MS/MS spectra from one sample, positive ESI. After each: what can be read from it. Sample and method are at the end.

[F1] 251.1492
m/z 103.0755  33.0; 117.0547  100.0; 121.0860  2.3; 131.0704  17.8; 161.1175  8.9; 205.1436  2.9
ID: Likely formula C11H22O6 ([M+H]+, ion C11H23O6+). Retention 233 s.
Annotated peaks: 103.0755: C5H11O2+ | 117.0547: C5H9O3+ | 131.0704: C6H11O3+ | 161.1175: C8H17O3+ (loss of C3H6O3)

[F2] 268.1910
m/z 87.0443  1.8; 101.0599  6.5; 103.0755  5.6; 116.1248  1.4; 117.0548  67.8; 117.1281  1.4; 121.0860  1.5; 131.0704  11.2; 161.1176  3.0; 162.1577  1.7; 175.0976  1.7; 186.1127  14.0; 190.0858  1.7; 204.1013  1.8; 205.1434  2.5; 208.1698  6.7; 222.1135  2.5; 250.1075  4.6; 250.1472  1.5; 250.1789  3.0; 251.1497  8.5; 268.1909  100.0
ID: Ion formula probably C15H26NO3+. Retention 235 s.
Annotated peaks: 101.0599: C5H9O2+ | 103.0755: C5H11O2+ | 117.0548: C5H9O3+ | 131.0704: C6H11O3+ | 161.1176: C8H17O3+ | 186.1127: C9H16NO3+ (loss of C6H10) | 208.1698: C13H22NO+ (loss of C2H4O2) | 268.1909: C15H26NO3+ (precursor)

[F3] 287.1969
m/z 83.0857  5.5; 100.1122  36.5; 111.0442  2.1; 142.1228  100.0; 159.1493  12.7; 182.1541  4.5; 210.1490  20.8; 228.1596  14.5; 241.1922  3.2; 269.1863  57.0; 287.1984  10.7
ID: Likely formula C14H26N2O4 ([M+H]+, ion C14H27N2O4+). Likely class: Fatty Acyls. Retention 236 s.
Annotated peaks: 83.0857: C6H11+ | 100.1122: C6H14N+ | 142.1228: C8H16NO+ | 159.1493: C8H19N2O+ | 182.1541: C11H20NO+ | 210.1490: C12H20NO2+ (loss of C2H7NO2) | 228.1596: C12H22NO3+ (loss of C2H5NO) | 269.1863: C14H25N2O3+ (loss of H2O) | 287.1984: C14H27N2O4+ (precursor)
Chance of each structure for C14H26N2O4 [M+H]+: 17% CC(=O)NCCCCCCNC(=O)CCCCC(=O)O (in silico) | 83% something else

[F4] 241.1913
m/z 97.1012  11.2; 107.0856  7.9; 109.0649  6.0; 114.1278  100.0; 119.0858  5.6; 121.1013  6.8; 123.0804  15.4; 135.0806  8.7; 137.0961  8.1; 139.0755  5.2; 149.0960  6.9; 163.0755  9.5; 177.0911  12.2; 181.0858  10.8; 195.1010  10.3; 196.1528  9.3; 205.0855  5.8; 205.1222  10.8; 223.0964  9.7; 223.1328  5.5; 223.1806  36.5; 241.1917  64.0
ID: Ion formula C13H25N2O2+; adduct and structure open. Retention 237 s.
Annotated peaks: 97.1012: C7H13+ | 107.0856: C8H11+ | 109.0649: C7H9O+ | 114.1278: C7H16N+ | 119.0858: C9H11+ | 121.1013: C9H13+ | 123.0804: C8H11O+ | 137.0961: C9H13O+ | 139.0755: C8H11O2+ | 149.0960: C10H13O+ (loss of C3H12N2O) | 223.1806: C13H23N2O+ (loss of H2O) | 241.1917: C13H25N2O2+ (precursor)
Chance of each structure for C13H24N2O2 [M+H]+: 13% O=C1CCCCC(=O)NCCCCCCCN1 (in silico) | 87% something else

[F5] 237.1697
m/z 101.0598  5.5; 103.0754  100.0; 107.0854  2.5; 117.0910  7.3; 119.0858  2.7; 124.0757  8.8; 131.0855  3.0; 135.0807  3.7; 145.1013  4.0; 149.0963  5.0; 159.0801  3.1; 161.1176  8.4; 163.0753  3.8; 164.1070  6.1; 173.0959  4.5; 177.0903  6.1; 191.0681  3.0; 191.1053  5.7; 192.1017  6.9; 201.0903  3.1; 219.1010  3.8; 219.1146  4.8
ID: Likely formula C11H24O5 ([M+H]+, ion C11H25O5+). Retention 244 s.
Annotated peaks: 101.0598: C5H9O2+ | 103.0754: C5H11O2+ | 117.0910: C6H13O2+ | 149.0963: C10H13O+ (loss of CH12O4) | 161.1176: C8H17O3+ (loss of C3H8O2)

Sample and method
Source given for the study: environmental samples
Acquired on: Q Exactive
Extract: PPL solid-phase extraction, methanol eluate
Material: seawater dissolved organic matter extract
Setting: dark incubation experiment
Title: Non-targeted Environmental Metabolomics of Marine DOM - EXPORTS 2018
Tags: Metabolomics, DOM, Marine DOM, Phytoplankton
